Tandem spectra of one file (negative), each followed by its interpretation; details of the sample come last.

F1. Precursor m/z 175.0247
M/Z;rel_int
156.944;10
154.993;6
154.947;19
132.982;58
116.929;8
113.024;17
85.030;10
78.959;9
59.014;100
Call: C6H7O6-; most likely C6H8O6 as [M-H]-. No structure assigned. Confidence 0.98.
Peak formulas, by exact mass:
- 113.024 C5H5O3- (CH2O3 lost)
- 85.030 C4H5O2- (C2H2O4 lost)
- 59.014 C2H3O2-

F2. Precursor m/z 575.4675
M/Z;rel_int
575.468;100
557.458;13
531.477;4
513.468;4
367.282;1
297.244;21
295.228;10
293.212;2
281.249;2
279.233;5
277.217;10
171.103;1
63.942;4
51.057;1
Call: C36H63O5-; most likely C36H64O5 as [M-H]-. No structure assigned. Confidence 0.93.
Peak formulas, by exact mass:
- 575.468 precursor
- 557.458 C36H61O4- (H2O lost)
- 531.477 C35H63O3- (CO2 lost)
- 513.468 C35H61O2- (CH2O3 lost)
- 297.244 C18H33O3-
- 295.228 C18H31O3-
- 293.212 C18H29O3-
- 281.249 C18H33O2-
- 279.233 C18H31O2-
- 277.217 C18H29O2-
- 171.103 C9H15O3-

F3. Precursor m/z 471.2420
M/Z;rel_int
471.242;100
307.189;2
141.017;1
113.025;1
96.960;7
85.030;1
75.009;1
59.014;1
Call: C24H39O7S-; most likely C24H40O7S as [M-H]-. No structure assigned. Likely class: Steroids and steroid derivatives. Confidence 0.94.
Peak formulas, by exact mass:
- 471.242 precursor
- 113.025 C5H5O3-
- 96.960 HO4S-
- 85.030 C4H5O2-
- 75.009 C2H3O3-
- 59.014 C2H3O2-
Ranked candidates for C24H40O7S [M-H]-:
- Ursodeoxycholic acid 3-sulfate, CC(CCC(=O)O)C1CCC2C3C(O)CC4CC(OS(=O)(=O)O)CCC4(C)C3CCC12C, p=0.05
- 3-Ketopetromyzonol sulfate, CC(CCCOS(=O)(=O)O)C1CCC2C3C(O)CC4CC(=O)CCC4(C)C3CC(O)C12C, p=0.04
- deoxycholic acid 12-sulfate, CC(CCC(=O)O)C1CCC2C3CCC4CC(O)CCC4(C)C3CC(OS(=O)(=O)O)C12C, p=0.04
- Chenodeoxycholic acid sulfate, CC(CCC(=O)O)C1CCC2C3C(OS(=O)(=O)O)CC4CC(O)CCC4(C)C3CCC12C, p=0.04
- not listed, p=0.83

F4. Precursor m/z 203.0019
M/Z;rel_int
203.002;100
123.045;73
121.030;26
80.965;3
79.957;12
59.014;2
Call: C7H7O5S-; most likely C7H8O5S as [M-H]-. No structure assigned. Likely class: Organic sulfuric acids and derivatives. Confidence 0.98.
Peak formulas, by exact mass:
- 203.002 precursor
- 123.045 C7H7O2- (SO3 lost)
- 121.030 C7H5O2- (H2O3S lost)
- 80.965 HO3S-
Ranked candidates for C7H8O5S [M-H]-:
- [3-(hydroxymethyl)phenyl] hydrogen sulfate, O=S(=O)(O)Oc1cccc(CO)c1 (in silico), p=0.07
- O=S(=O)(O)Oc1ccccc1CO (in silico), p=0.06
- [4-(hydroxymethyl)phenyl] hydrogen sulfate, O=S(=O)(O)Oc1ccc(CO)cc1 (in silico), p=0.03
- not listed, p=0.84

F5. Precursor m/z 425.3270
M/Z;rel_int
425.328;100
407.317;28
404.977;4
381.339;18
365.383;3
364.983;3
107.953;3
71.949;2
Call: Ion formula C25H45O5-; adduct and structure open. Confidence 0.93.
Peak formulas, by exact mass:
- 425.328 precursor
- 407.317 C25H43O4- (H2O lost)
- 381.339 C24H45O3- (CO2 lost)

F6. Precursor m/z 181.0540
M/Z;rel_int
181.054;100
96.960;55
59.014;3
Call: Ion formula C6H13O4S-; adduct and structure open. Likely class: Organic sulfuric acids and derivatives. Confidence 0.96.
Peak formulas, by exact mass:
- 181.054 precursor
- 96.960 HO4S- (C6H12 lost)
- 59.014 C2H3O2-

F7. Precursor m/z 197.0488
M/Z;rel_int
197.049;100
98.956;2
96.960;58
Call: C6H13O5S-; most likely C6H14O5S as [M-H]-. No structure assigned. Likely class: Organic sulfuric acids and derivatives. Confidence 0.99.
Peak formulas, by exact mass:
- 197.049 precursor
- 96.960 HO4S-

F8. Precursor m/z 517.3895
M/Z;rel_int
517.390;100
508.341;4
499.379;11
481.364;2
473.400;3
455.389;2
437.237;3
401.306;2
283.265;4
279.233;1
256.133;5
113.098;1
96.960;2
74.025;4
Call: Ion formula C32H53O5-; adduct and structure open. Confidence 0.98.
Peak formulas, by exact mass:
- 517.390 precursor
- 499.379 C32H51O4- (H2O lost)
- 473.400 C31H53O3- (CO2 lost)
- 455.389 C31H51O2- (CH2O3 lost)
- 401.306 C26H41O3-
- 283.265 C18H35O2-
- 279.233 C18H31O2-
- 256.133 C13H20O5-•
- 113.098 C7H13O-

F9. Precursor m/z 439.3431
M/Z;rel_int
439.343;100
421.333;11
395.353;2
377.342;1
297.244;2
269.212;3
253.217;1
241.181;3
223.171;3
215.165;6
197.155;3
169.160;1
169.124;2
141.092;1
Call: C26H47O5-; most likely C26H48O5 as [M-H]-. No structure assigned. Likely class: Fatty Acyls. Confidence 0.96.
Peak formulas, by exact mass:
- 439.343 precursor
- 421.333 C26H45O4- (H2O lost)
- 395.353 C25H47O3- (CO2 lost)
- 377.342 C25H45O2- (CH2O3 lost)
- 297.244 C18H33O3-
- 269.212 C16H29O3-
- 253.217 C16H29O2-
- 241.181 C14H25O3-
- 223.171 C14H23O2-
- 215.165 C12H23O3-
- 197.155 C12H21O2-
- 169.160 C11H21O-
- 169.124 C10H17O2-
- 141.092 C8H13O2-

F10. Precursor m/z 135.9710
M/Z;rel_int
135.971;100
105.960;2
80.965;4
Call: C2H2NO4S-; most likely C2H3NO4S as [M-H]-. No structure assigned. Confidence 0.97.
Peak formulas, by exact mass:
- 135.971 precursor
- 105.960 CNO3S- (CH2O lost)
- 80.965 HO3S- (C2HNO lost)
Ranked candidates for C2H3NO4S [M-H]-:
- isocyanatomethanesulfonic acid, O=C=NCS(=O)(=O)O, p=0.19
- O=C1COS(=O)(=O)N1 (in silico), p=0.05
- not listed, p=0.76

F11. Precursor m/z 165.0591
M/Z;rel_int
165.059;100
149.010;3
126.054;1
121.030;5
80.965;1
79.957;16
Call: Ion formula C6H13O3S-; adduct and structure open. Likely class: Organic sulfonic acids and derivatives. Confidence 0.99.
Peak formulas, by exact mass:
- 165.059 precursor
- 80.965 HO3S- (C6H12 lost)

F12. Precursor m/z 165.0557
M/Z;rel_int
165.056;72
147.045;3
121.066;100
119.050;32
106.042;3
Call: Ion formula C9H9O3-; adduct and structure open. Confidence 1.00.
Peak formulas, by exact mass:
- 165.056 precursor
- 121.066 C8H9O- (CO2 lost)
- 119.050 C8H7O- (CH2O2 lost)

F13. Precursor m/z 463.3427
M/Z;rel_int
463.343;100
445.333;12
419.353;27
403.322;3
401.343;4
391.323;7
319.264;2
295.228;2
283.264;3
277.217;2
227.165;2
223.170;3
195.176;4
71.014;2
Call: Ion formula C28H47O5-; adduct and structure open. Confidence 0.99.
Peak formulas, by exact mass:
- 463.343 precursor
- 445.333 C28H45O4- (H2O lost)
- 419.353 C27H47O3- (CO2 lost)
- 403.322 C26H43O3- (C2H4O2 lost)
- 401.343 C27H45O2- (CH2O3 lost)
- 391.323 C25H43O3- (C3H4O2 lost)
- 319.264 C21H35O2-
- 295.228 C18H31O3-
- 283.264 C18H35O2-
- 277.217 C18H29O2-
- 227.165 C13H23O3-
- 223.170 C14H23O2-
- 195.176 C13H23O-
- 71.014 C3H3O2-

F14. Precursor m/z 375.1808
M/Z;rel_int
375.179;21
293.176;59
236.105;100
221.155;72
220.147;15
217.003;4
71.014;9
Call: C21H27O6- fits the precursor and fragments; [M-H]- of C21H28O6. Structure not assigned.
Peak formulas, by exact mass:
- 375.179 precursor
- 293.176 C17H25O4- (C4H2O2 lost)
- 236.105 C13H16O4-•
- 221.155 C14H21O2-
- 220.147 C14H20O2-•
- 71.014 C3H3O2-

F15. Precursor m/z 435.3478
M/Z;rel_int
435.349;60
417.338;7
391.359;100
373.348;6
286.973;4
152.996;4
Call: C27H47O4-; most likely C27H48O4 as [M-H]-. No structure assigned. Confidence 0.94.
Peak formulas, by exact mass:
- 435.349 precursor
- 417.338 C27H45O3- (H2O lost)
- 391.359 C26H47O2- (CO2 lost)
- 373.348 C26H45O- (CH2O3 lost)

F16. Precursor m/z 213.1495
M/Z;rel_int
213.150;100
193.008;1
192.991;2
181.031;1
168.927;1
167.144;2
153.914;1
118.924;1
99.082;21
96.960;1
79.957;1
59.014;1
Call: Ion formula C12H21O3-; adduct and structure open. Confidence 0.99.
Peak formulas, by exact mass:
- 213.150 precursor
- 167.144 C11H19O- (CH2O2 lost)
- 99.082 C6H11O-
- 59.014 C2H3O2-

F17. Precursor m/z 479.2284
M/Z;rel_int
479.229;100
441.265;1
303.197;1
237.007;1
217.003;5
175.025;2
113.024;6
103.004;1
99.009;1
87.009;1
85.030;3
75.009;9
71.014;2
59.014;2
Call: C25H35O9-; most likely C25H36O9 as [M-H]-. No structure assigned. Likely class: Steroids and steroid derivatives. Confidence 0.96.
Peak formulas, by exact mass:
- 479.229 precursor
- 303.197 C19H27O3-
- 175.025 C6H7O6-
- 113.024 C5H5O3-
- 103.004 C3H3O4-
- 99.009 C4H3O3-
- 87.009 C3H3O3-
- 85.030 C4H5O2-
- 75.009 C2H3O3-
- 71.014 C3H3O2-
- 59.014 C2H3O2-
Ranked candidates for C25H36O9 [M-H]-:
- 11-Oxo-androsterone glucuronide, CC12CC(=O)C3C(CCC4CC(OC5OC(C(=O)O)C(O)C(O)C5O)CCC43C)C1CCC2=O, p=0.10
- not listed, p=0.90

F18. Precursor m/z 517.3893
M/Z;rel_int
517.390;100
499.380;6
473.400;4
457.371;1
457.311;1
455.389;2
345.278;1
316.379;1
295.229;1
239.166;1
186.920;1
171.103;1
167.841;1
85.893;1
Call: Ion formula C32H53O5-; adduct and structure open. Confidence 0.99.
Peak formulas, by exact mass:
- 517.390 precursor
- 499.380 C32H51O4- (H2O lost)
- 473.400 C31H53O3- (CO2 lost)
- 455.389 C31H51O2- (CH2O3 lost)
- 295.229 C18H31O3-
- 239.166 C14H23O3-
- 171.103 C9H15O3-

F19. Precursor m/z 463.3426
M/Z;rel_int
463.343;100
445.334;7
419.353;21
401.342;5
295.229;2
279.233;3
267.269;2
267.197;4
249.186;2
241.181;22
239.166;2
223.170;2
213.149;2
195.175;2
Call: C28H47O5-; most likely C28H48O5 as [M-H]-. No structure assigned. Confidence 0.94.
Peak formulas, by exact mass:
- 463.343 precursor
- 419.353 C27H47O3- (CO2 lost)
- 401.342 C27H45O2- (CH2O3 lost)
- 295.229 C18H31O3-
- 279.233 C18H31O2-
- 267.269 C18H35O-
- 267.197 C16H27O3-
- 249.186 C16H25O2-
- 241.181 C14H25O3-
- 239.166 C14H23O3-
- 223.170 C14H23O2-
- 213.149 C12H21O3-
- 195.175 C13H23O-

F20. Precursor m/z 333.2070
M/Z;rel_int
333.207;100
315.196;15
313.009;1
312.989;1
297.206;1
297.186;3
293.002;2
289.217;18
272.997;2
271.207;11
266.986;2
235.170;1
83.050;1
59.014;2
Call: Tentative: FA 20:5;O2 (C20H30O4, [M-H]-). (fatty acid).
Peak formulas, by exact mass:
- 333.207 precursor
- 315.196 C20H27O3- (H2O lost)
- 297.186 C20H25O2- (2 H2O lost)
- 289.217 C19H29O2- (CO2 lost)
- 271.207 C19H27O- (CH2O3 lost)
- 235.170 C15H23O2- (C5H6O2 lost)
- 83.050 C5H7O-
- 59.014 C2H3O2-

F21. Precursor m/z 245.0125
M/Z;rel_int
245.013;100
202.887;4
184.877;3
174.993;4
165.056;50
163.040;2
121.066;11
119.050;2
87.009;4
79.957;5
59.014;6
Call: C9H9O6S-; most likely C9H10O6S as [M-H]-. No structure assigned. Confidence 0.95.
Peak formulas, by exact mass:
- 245.013 precursor
- 165.056 C9H9O3- (SO3 lost)
- 163.040 C9H7O3- (H2O3S lost)
- 121.066 C8H9O-
- 87.009 C3H3O3-
- 59.014 C2H3O2-
Ranked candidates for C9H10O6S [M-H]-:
- 2-[4-(sulfooxy)phenyl]propanoic acid, CC(C(=O)O)c1ccc(OS(=O)(=O)O)cc1, p=0.13
- 3-[4-(sulfooxy)phenyl]propanoic acid, O=C(O)CCc1ccc(OS(=O)(=O)O)cc1, p=0.12
- 3-(3-Hydroxyphenyl)propionic acid sulfate, O=C(O)CCc1cccc(OS(=O)(=O)O)c1, p=0.11
- not listed, p=0.64

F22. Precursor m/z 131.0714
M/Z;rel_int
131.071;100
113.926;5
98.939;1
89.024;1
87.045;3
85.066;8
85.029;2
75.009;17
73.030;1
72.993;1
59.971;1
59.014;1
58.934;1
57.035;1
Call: Ion formula C6H11O3-; adduct and structure open. Likely class: Carboxylic acids and derivatives. Confidence 1.00.
Peak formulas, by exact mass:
- 131.071 precursor
- 87.045 C4H7O2- (C2H4O lost)
- 85.066 C5H9O- (CH2O2 lost)
- 85.029 C4H5O2- (C2H6O lost)
- 75.009 C2H3O3- (C4H8 lost)
- 73.030 C3H5O2- (C3H6O lost)
- 72.993 C2HO3- (C4H10 lost)
- 59.014 C2H3O2- (C4H8O lost)
- 57.035 C3H5O- (C3H6O2 lost)

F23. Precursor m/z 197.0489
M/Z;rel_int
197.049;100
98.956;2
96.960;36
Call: C6H13O5S-; most likely C6H14O5S as [M-H]-. No structure assigned. Likely class: Organic sulfuric acids and derivatives. Confidence 0.99.
Peak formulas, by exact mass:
- 197.049 precursor
- 96.960 HO4S-

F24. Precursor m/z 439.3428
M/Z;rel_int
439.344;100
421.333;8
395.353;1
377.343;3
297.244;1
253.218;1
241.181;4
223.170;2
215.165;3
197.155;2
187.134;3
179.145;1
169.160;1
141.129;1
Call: C26H47O5-; most likely C26H48O5 as [M-H]-. No structure assigned. Likely class: Fatty Acyls. Confidence 0.99.
Peak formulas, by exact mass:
- 439.344 precursor
- 421.333 C26H45O4- (H2O lost)
- 395.353 C25H47O3- (CO2 lost)
- 377.343 C25H45O2- (CH2O3 lost)
- 297.244 C18H33O3-
- 253.218 C16H29O2-
- 241.181 C14H25O3-
- 223.170 C14H23O2-
- 215.165 C12H23O3-
- 197.155 C12H21O2-
- 187.134 C10H19O3-
- 179.145 C12H19O-
- 169.160 C11H21O-
- 141.129 C9H17O-

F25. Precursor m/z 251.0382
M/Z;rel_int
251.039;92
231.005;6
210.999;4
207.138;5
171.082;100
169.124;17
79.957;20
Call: C12H11O4S-; most likely C12H12O4S as [M-H]-. No structure assigned. Confidence 0.99.
Peak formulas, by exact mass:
- 251.039 precursor
- 171.082 C12H11O- (SO3 lost)

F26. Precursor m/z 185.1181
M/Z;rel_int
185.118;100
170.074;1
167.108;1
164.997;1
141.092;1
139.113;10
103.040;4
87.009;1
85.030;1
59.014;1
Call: Ion formula C10H17O3-; adduct and structure open. Confidence 1.00.
Peak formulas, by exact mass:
- 185.118 precursor
- 167.108 C10H15O2- (H2O lost)
- 141.092 C8H13O2- (C2H4O lost)
- 139.113 C9H15O- (CH2O2 lost)
- 103.040 C4H7O3- (C6H10 lost)
- 87.009 C3H3O3- (C7H14 lost)
- 85.030 C4H5O2-
- 59.014 C2H3O2-

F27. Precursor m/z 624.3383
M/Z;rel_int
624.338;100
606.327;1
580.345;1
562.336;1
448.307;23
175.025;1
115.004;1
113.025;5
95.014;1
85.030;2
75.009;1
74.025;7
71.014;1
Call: C32H50NO11-; most likely C32H51NO11 as [M-H]-. No structure assigned. Likely class: Steroids and steroid derivatives. Confidence 0.96.
Peak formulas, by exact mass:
- 624.338 precursor
- 606.327 C32H48NO10- (H2O lost)
- 448.307 C26H42NO5-
- 175.025 C6H7O6-
- 115.004 C4H3O4-
- 113.025 C5H5O3-
- 85.030 C4H5O2-
- 75.009 C2H3O3-
- 74.025 C2H4NO2-
Ranked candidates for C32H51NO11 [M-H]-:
- Glycochenodeoxycholic acid 3-glucuronide, CC(CCC(=O)NCC(=O)O)C1CCC2C3C(O)CC4CC(OC5OC(C(=O)O)C(O)C(O)C5O)CCC4(C)C3CCC12C, p=0.18
- CC(CCC(=O)NCC(=O)O)C1CCC2C3CCC4CC(OC5OC(C(=O)O)C(O)C(O)C5O)CCC4(C)C3CC(O)C12C (in silico), p=0.04
- not listed, p=0.78

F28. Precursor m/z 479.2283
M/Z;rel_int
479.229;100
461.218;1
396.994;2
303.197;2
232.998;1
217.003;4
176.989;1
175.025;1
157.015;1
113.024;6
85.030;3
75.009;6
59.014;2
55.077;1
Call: C25H35O9-; most likely C25H36O9 as [M-H]-. No structure assigned. Likely class: Steroids and steroid derivatives. Confidence 0.96.
Peak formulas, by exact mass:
- 479.229 precursor
- 461.218 C25H33O8- (H2O lost)
- 303.197 C19H27O3-
- 175.025 C6H7O6-
- 157.015 C6H5O5-
- 113.024 C5H5O3-
- 85.030 C4H5O2-
- 75.009 C2H3O3-
- 59.014 C2H3O2-
Ranked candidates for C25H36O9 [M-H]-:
- 11-Oxo-androsterone glucuronide, CC12CC(=O)C3C(CCC4CC(OC5OC(C(=O)O)C(O)C(O)C5O)CCC43C)C1CCC2=O, p=0.10
- not listed, p=0.90

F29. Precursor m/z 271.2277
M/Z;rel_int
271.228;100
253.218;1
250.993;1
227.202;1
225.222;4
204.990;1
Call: Ion formula C16H31O3-; adduct and structure open. Likely class: Fatty Acyls. Confidence 1.00.
Peak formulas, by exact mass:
- 271.228 precursor
- 253.218 C16H29O2- (H2O lost)
- 227.202 C14H27O2- (C2H4O lost)
- 225.222 C15H29O- (CH2O2 lost)

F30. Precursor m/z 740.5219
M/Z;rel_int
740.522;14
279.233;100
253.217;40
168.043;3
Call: C41H75NO8P-; most likely C41H76NO8P as [M-H]-. No structure assigned. Likely class: Glycerophospholipids. Confidence 1.00.
Peak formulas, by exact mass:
- 740.522 precursor
- 279.233 C18H31O2-
- 253.217 C16H29O2-

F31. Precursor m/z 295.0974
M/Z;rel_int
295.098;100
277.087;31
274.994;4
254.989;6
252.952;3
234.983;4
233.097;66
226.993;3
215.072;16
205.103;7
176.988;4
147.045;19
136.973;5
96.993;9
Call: Ion formula C18H15O4-; adduct and structure open. Confidence 0.99.
Peak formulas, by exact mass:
- 295.098 precursor
- 277.087 C18H13O3- (H2O lost)
- 233.097 C17H13O- (CH2O3 lost)
- 215.072 C13H11O3- (C5H4O lost)
- 205.103 C16H13- (C2H2O4 lost)
- 147.045 C9H7O2-
- 96.993 C4HO3-

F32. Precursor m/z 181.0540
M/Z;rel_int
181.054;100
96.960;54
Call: Ion formula C6H13O4S-; adduct and structure open. Likely class: Organic sulfuric acids and derivatives. Confidence 0.96.
Peak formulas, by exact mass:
- 181.054 precursor
- 96.960 HO4S- (C6H12 lost)

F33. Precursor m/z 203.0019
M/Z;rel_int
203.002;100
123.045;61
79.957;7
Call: C7H7O5S-; most likely C7H8O5S as [M-H]-. No structure assigned. Likely class: Organic sulfuric acids and derivatives. Confidence 1.00.
Peak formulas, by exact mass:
- 203.002 precursor
- 123.045 C7H7O2- (SO3 lost)
